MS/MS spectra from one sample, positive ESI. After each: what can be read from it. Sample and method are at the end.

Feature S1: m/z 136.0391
136.0391	999	C7H6NO2+ (precursor)
109.0281	457	C6H5O2+ (HCN lost)
127.0386	257
91.0540	147
53.0388	93	C4H5+ (C3HNO2 lost)
108.0442	87	C6H6NO+ (CO lost)
81.0697	54
79.0541	52
109.0646	45
93.0697	34
107.0489	32
119.0491	30
81.0333	30	C5H5O+ (C2HNO lost)
107.0854	27
-> The ion is C7H6NO2+. (p = 0.98). Retention time: 102 s.

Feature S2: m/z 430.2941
214.1068	999	C10H16NO4+
412.2833	550	C26H38NO3+ (H2O lost)
170.1169	273	C9H16NO2+
182.1171	233	C10H16NO2+
345.0995	201
368.1053	157
363.1112	134
389.0881	114
394.2721	105	C26H36NO2+ (2 H2O lost)
161.1319	104	C12H17+
358.2367	101	C22H32NO3+ (C4H8O lost)
430.2932	100	C26H40NO4+ (precursor)
343.0826	96
340.2260	95	C22H30NO2+ (C4H10O2 lost)
-> C26H39NO4, [M+H]+: CCC(C)c1c(O)c(C(=O)C2C3C(C)CC(C)CC3C=CC2C2(C)OC2C)c(O)n1C or an isomer (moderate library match). Retention time: 104 s.

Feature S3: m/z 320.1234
188.0702	999	C11H10NO2+
130.0648	387	C9H8N+
205.0968	296	C11H13N2O2+
279.0418	197
290.0341	189
302.0342	188
291.0284	173
274.0364	173
256.0260	162
274.1174	144	C14H16N3O3+ (CH2O2 lost)
235.0177	143
143.0448	137	C5H7N2O3+
159.0913	136	C10H11N2+
116.0704	131	C5H10NO2+
-> C15H18N3O5+; most likely C15H17N3O5 as [M+H]+. No structure assigned. Class: Carboxylic acids and derivatives. (p = 0.95). Retention time: 105 s.
Ranked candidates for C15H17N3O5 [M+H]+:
  aspartyltryptophan, NC(CC(=O)O)C(=O)NC(Cc1c[nH]c2ccccc12)C(=O)O (0.38)
  NC(CC(=O)NC(Cc1c[nH]c2ccccc12)C(=O)O)C(=O)O (0.05)
  O=C(CCC(=O)NC(Cc1c[nH]c2ccccc12)C(=O)O)NO (0.05)
  other (0.52)

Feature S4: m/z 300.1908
116.0703	999	C5H10NO2+
157.1331	397	C8H17N2O+
86.0962	362	C5H12N+
70.0650	142	C4H8N+
259.0208	131
120.0441	103	C7H6NO+
185.1281	97	C9H17N2O2+
104.1067	82	C5H14NO+
130.0648	81	C9H8N+
138.0546	67	C7H8NO2+
85.0282	50	C4H5O2+
178.0412	42
258.0276	32
180.0387	32
-> C14H26N3O4+; most likely C14H25N3O4 as [M+H]+. No structure assigned. (p = 0.96). Retention time: 108 s.
Ranked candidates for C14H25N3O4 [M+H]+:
  Ala-Ile-Pro, CCC(C)C(NC(=O)C(C)N)C(=O)N1CCCC1C(=O)O (0.11)
  Ala-Leu-Pro, CC(C)CC(NC(=O)C(C)N)C(=O)N1CCCC1C(=O)O (0.09)
  other (0.80)

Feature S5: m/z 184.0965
184.0962	999	C9H14NO3+ (precursor)
139.0750	449	C8H11O2+ (CH3NO lost)
125.0594	363	C7H9O2+ (C2H5NO lost)
81.0697	288	C6H9+
121.1009	287
167.0698	255	C9H11O3+ (NH3 lost)
167.1061	179
166.0856	126	C9H12NO2+ (H2O lost)
93.0697	88	C7H9+ (C2H5NO3 lost)
123.1165	88
67.0542	84	C5H7+
149.0957	64
97.0646	59	C6H9O+ (C3H5NO2 lost)
157.0852	57	C8H13O3+ (HCN lost)
-> C9H14NO3+; most likely C9H13NO3 as [M+H]+. No structure assigned. (p = 0.93). Retention time: 108 s.
Ranked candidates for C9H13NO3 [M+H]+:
  3-Aipta, CC(=O)C1=C(O)C(C(C)C)NC1=O (0.20)
  other (0.80)

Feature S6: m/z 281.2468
97.1009	999	C7H13+
69.0698	985	C5H9+
83.0853	940	C6H11+
245.2257	718	C18H29+ (2 H2O lost)
95.0853	707	C7H11+
81.0697	665	C6H9+
263.2364	618	C18H31O+ (H2O lost)
109.1009	495	C8H13+
111.1165	486	C8H15+
55.0544	378	C4H7+
133.1008	378	C10H13+
67.0542	357	C5H7+
57.0700	355	C4H9+
147.1165	345	C11H15+
-> The ion is C18H33O2+. Class: Fatty Acyls. (p = 1.00). Retention time: 109 s.

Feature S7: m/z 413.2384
239.1385	999	C12H19N2O3+
84.0806	709	C5H10N+
214.1068	518	C10H16NO4+
136.0614	378
258.1438	290	C11H20N3O4+
162.0406	285
182.1171	261	C10H16NO2+
240.1338	256	C11H18N3O3+
129.1020	228	C6H13N2O+
267.1335	227	C13H19N2O4+
281.0989	210	C12H15N3O5+•
70.0650	169	C4H8N+
130.0861	138	C6H12NO2+
86.0961	134	C5H12N+
-> The ion is C19H33N4O6+. Class: Carboxylic acids and derivatives. (p = 0.98). Retention time: 111 s.

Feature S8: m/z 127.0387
127.0387	999	C6H7O3+ (precursor)
109.0281	337	C6H5O2+ (H2O lost)
82.0649	323
81.0333	229	C5H5O+ (CH2O2 lost)
81.0697	190
109.0645	93
71.0490	69	C4H7O+ (C2O2 lost)
99.0438	66	C5H7O2+ (CO lost)
100.0755	61
110.0598	57
85.0507	55
53.0388	54	C4H5+ (C2H2O3 lost)
85.0646	46
55.0544	46	C4H7+ (C2O3 lost)
-> The ion is C6H7O3+. (p = 1.00). Retention time: 111 s.

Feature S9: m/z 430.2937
214.1068	999	C10H16NO4+
412.2832	579	C26H38NO3+ (H2O lost)
170.1170	341	C9H16NO2+
182.1171	245	C10H16NO2+
394.2723	148	C26H36NO2+ (2 H2O lost)
430.2939	119	C26H40NO4+ (precursor)
358.2360	105	C22H32NO3+ (C4H8O lost)
340.2269	103	C22H30NO2+ (C4H10O2 lost)
235.0277	93
413.2859	93
161.1320	91	C12H17+
196.1333	88	C11H18NO2+
196.0957	77	C10H14NO3+
215.1108	77
-> C26H39NO4, [M+H]+: CCC(C)c1c(O)c(C(=O)C2C3C(C)CC(C)CC3C=CC2C2(C)OC2C)c(O)n1C or an isomer (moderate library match). Retention time: 115 s.

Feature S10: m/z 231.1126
158.0960	999	C11H12N+ (C2H3NO2 lost)
188.0701	350	C11H10NO2+ (C2H5N lost)
214.0857	325	C13H12NO2+ (NH3 lost)
141.0907	265
231.1126	203	C13H15N2O2+ (precursor)
86.0962	183
130.0648	174	C9H8N+
168.0803	152	C12H10N+ (CH5NO2 lost)
72.0806	116
146.0596	95	C9H8NO+ (C4H7NO lost)
194.0802	85
100.0390	76
57.0701	72
144.0804	68	C10H10N+ (C3H5NO2 lost)
-> Level 3: C13H14N2O2 | [M+H]+ | Tetrahydroharman-3-carboxylic acid or isomer | CC1NC(C(=O)O)Cc2c1[nH]c1ccccc21. Belongs to Alkaloids and derivatives / Harmala alkaloids. Retention time: 115 s.

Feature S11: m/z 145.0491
99.0438	999	C5H7O2+ (CH2O2 lost)
122.0189	754
85.0282	250	C4H5O2+ (C2H4O2 lost)
71.0490	247	C4H7O+ (C2H2O3 lost)
145.0495	245	C6H9O4+ (precursor)
127.0386	232	C6H7O3+ (H2O lost)
118.0648	217
81.0332	94	C5H5O+ (CH2O2 + H2O lost)
128.0702	74
117.0696	65
84.0442	60
86.0598	57
126.0545	50
100.1118	48
-> The ion is C6H9O4+. (p = 1.00). Retention time: 115 s.

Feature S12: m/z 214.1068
172.0963	999	C8H14NO3+ (C2H2O lost)
214.1065	653	C10H16NO4+ (precursor)
123.0437	611	C7H7O2+ (C3H9NO2 lost)
168.1014	301	C9H14NO2+ (CH2O2 lost)
84.0806	203	C5H10N+
126.0910	189	C7H12NO+ (C3H4O3 lost)
86.0962	180	C5H12N+
195.1010	121
57.0700	109	C4H9+
85.0645	90	C5H9O+
124.0471	76
196.0948	76
125.0958	65	C8H13O+ (C2H3NO3 lost)
95.0853	52	C7H11+
-> The ion is C10H16NO4+. (p = 1.00). Retention time: 116 s.

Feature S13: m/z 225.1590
225.1591	999	C12H21N2O2+ (precursor)
208.1326	952	C12H18NO2+ (NH3 lost)
185.0593	281
184.0961	187
70.0650	169	C4H8N+
126.0546	109	C6H8NO2+ (C6H13N lost)
157.0643	69
123.0437	62	C7H7O2+
209.1361	60
152.0702	56	C8H10NO2+ (C4H11N lost)
101.0595	53	C5H9O2+
95.0489	52	C6H7O+
156.1015	51	C8H14NO2+ (C4H7N lost)
113.0593	50	C6H9O2+
-> The ion is C12H21N2O2+. (p = 0.98). Retention time: 117 s.

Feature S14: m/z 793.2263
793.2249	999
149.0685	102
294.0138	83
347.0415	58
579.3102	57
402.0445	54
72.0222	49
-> No annotation. Retention time: 117 s.

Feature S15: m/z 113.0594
113.0594	999	C6H9O2+ (precursor)
69.0334	666	C4H5O+ (C2H4O lost)
72.9370	187
68.0494	163
70.0286	127
67.0542	119	C5H7+ (CH2O2 lost)
90.9474	114
95.0489	82	C6H7O+ (H2O lost)
71.0490	81	C4H7O+ (C2H2O lost)
95.0125	75
96.0077	72
96.0805	68
69.0698	55	C5H9+ (CO2 lost)
79.0541	50
-> The ion is C6H9O2+. (p = 1.00). Retention time: 118 s.
Ranked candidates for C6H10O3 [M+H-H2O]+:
  (Hydroxyethyl)methacrylate, C=C(C)C(=O)OCCO (0.14)
  other (0.86)

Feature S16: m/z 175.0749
175.0748	999	C11H11O2+ (precursor)
147.0800	431	C10H11O+ (CO lost)
160.0514	142	C10H8O2+•
157.0644	77	C11H9O+ (H2O lost)
125.0022	50
119.0853	33	C9H11+ (C2O2 lost)
129.0696	32	C10H9+ (CH2O2 lost)
148.0839	30
70.0650	30
83.0852	26
86.0962	25
130.0648	24
151.9370	22
60.0557	18
-> The ion is C11H11O2+. (p = 1.00). Retention time: 118 s.
Ranked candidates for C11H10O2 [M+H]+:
  Menadiol, Cc1cc(O)c2ccccc2c1O (0.15)
  other (0.85)

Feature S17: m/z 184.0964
184.0961	999	C9H14NO3+ (precursor)
139.0750	441	C8H11O2+ (CH3NO lost)
125.0594	342	C7H9O2+ (C2H5NO lost)
167.0698	252	C9H11O3+ (NH3 lost)
81.0697	185	C6H9+
121.1008	170
166.0855	122	C9H12NO2+ (H2O lost)
167.1060	113
157.0645	106
123.1164	62
93.0696	62	C7H9+ (C2H5NO3 lost)
157.0850	61	C8H13O3+ (HCN lost)
67.0542	59	C5H7+
97.0645	55	C6H9O+ (C3H5NO2 lost)
-> The ion is C9H14NO3+. (p = 1.00). Retention time: 119 s.

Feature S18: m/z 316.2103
102.0910	999	C5H12NO+
316.2105	363	C16H30NO5+ (precursor)
123.1164	232	C9H15+
116.0702	74	C5H10NO2+
62.0601	58	C2H8NO+
81.0697	56	C6H9+
173.1279	50
72.0806	49	C4H10N+
115.0386	43	C5H7O3+
86.0962	42	C5H12N+
128.1066	41	C7H14NO+
84.0806	30
103.0943	29
171.1486	29
-> C16H30NO5+; most likely C16H29NO5 as [M+H]+. No structure assigned. Class: Fatty Acyls. (p = 0.96). Retention time: 119 s.
Ranked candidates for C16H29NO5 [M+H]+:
  COC(=O)CCC(=O)OCCN1C(C)(C)CC(O)CC1(C)C (0.07)
  CC1(C)CC(OC(=O)CCCC(=O)O)CC(C)(C)N1CCO (in silico) (0.04)
  COC(=O)CCC(=O)OC1CC(C)(C)N(CCO)C(C)(C)C1 (in silico) (0.04)
  other (0.85)

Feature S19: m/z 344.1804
116.0703	999	C5H10NO2+
201.1229	446	C9H17N2O3+
86.0962	318	C5H12N+
70.0650	194	C4H8N+
200.1390	181	C9H18N3O2+
183.1123	88	C9H15N2O2+
141.1019	79	C7H13N2O+
186.1232	68	C8H16N3O2+
72.0806	53	C4H10N+
229.1170	50	C10H17N2O4+
155.1172	47	C8H15N2O+
256.9731	42
303.9893	42
156.1013	40	C8H14NO2+
-> C15H26N3O6+; most likely C15H25N3O6 as [M+H]+. No structure assigned. Class: Carboxylic acids and derivatives. (p = 0.96). Retention time: 120 s.
Ranked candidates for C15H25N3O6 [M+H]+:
  Asp-Ile-Pro, CCC(C)C(NC(=O)C(N)CC(=O)O)C(=O)N1CCCC1C(=O)O (0.51)
  Asp-Leu-Pro, CC(C)CC(NC(=O)C(N)CC(=O)O)C(=O)N1CCCC1C(=O)O (0.05)
  other (0.44)

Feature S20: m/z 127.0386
127.0388	999	C6H7O3+ (precursor)
109.0282	541	C6H5O2+ (H2O lost)
82.0649	293
81.0697	206
81.0333	203	C5H5O+ (CH2O2 lost)
109.0646	121
100.0755	70
71.0490	69	C4H7O+ (C2O2 lost)
110.0599	57
85.0508	54
53.0388	53	C4H5+ (C2H2O3 lost)
55.0544	50	C4H7+ (C2O3 lost)
99.0439	47	C5H7O2+ (CO lost)
83.0490	45	C5H7O+ (CO2 lost)
-> The ion is C6H7O3+. (p = 1.00). Retention time: 122 s.

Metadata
Species: Alternaria
Mass spectrometer: Q Exactive
Extract: ethyl acetate
Time: 3 weeks
Material: fungal culture extract
Method: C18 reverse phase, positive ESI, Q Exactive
Title: Chemical and Genetic Fungal Diversity
Keywords: LCMS, ALTERNARIA
MassIVE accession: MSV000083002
